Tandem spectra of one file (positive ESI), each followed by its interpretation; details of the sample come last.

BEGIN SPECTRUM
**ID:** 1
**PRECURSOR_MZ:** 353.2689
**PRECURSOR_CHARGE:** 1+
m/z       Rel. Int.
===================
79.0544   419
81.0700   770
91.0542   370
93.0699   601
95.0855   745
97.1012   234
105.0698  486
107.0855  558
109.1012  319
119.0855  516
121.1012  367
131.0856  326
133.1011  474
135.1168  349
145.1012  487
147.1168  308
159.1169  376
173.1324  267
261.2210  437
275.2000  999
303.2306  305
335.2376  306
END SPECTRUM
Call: Composition C21H37O4+; not identified further. Eluted at 11.8 min.

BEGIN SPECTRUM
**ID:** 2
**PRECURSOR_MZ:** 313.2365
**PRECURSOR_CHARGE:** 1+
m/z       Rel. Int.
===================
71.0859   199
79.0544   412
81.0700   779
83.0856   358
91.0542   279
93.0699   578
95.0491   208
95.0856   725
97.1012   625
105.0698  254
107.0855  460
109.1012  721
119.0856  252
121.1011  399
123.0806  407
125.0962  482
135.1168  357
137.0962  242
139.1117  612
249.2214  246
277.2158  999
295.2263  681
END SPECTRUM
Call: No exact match. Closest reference: FA 18:2;O3 ([M+H-H2O]+ 311.2217), shifted by +2.0157 (+H2). Ion formula C18H33O4+. Probably two more hydrogens (a reduced form); the site is not known. The link is tentative. Eluted at 11.8 min.

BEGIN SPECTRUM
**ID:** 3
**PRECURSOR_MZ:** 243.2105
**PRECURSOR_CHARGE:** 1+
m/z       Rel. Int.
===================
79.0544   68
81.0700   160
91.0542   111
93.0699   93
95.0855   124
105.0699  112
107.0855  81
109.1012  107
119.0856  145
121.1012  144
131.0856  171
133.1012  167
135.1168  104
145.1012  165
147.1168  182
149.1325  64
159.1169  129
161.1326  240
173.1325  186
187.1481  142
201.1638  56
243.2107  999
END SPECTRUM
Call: Composition C18H27+; not identified further. Eluted at 11.8 min.

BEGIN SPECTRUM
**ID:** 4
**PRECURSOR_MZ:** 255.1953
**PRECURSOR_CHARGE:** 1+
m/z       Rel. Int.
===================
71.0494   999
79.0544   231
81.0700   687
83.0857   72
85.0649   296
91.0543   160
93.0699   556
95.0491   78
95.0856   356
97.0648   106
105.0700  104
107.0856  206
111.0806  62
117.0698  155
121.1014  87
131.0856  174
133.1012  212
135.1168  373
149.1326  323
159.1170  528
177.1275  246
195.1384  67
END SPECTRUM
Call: Composition C15H27O3+; not identified further. Eluted at 11.8 min.

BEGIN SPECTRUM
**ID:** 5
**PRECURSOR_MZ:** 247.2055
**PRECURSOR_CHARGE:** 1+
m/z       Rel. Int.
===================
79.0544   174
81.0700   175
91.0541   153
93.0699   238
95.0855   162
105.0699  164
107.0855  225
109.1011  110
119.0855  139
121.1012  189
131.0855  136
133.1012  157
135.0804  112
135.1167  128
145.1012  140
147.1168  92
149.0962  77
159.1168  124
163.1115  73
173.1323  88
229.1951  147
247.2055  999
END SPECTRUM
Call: Composition C17H27O+; not identified further. Eluted at 11.9 min.

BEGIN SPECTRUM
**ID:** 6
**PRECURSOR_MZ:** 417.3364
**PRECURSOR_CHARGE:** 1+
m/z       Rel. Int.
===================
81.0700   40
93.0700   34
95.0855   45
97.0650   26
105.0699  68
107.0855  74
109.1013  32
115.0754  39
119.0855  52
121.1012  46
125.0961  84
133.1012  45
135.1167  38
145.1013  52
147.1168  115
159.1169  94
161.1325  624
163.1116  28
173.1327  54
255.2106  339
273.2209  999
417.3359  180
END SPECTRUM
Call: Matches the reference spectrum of Tigogenin. Formula C27H44O3, ion [M+H]+, structure CC1CCC2(OC1)OC1CC3C4CCC5CC(O)CCC5(C)C4CCC3(C)C1C2C. (Prenol lipids). Eluted at 11.9 min.

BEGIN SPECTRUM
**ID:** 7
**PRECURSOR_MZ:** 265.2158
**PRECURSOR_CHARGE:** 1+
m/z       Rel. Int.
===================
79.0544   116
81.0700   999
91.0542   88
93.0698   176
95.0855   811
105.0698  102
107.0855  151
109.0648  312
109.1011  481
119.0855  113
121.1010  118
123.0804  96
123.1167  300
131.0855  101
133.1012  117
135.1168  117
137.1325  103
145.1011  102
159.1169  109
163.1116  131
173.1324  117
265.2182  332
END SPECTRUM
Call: Composition C17H29O2+; not identified further. Class: Fatty Acyls. Eluted at 11.9 min.

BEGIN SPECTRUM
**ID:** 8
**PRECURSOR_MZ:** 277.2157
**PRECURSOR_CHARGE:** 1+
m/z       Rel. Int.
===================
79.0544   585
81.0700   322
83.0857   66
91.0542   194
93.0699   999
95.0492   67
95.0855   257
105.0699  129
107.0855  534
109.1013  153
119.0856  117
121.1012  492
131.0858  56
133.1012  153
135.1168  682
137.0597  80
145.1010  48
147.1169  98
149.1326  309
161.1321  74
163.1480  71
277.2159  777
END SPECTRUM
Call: Composition C18H29O2+; not identified further. Eluted at 11.9 min.

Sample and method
Species: Solanum lycopersicum
Acquired on: Q Exactive
This injection: material: Seedling; method: Scherzo column, positive ESI, Q Exactive; extract: methanol-water (1:1); time: 1 days post planting
Study: Tomato Endophyte Positive Mode
MassIVE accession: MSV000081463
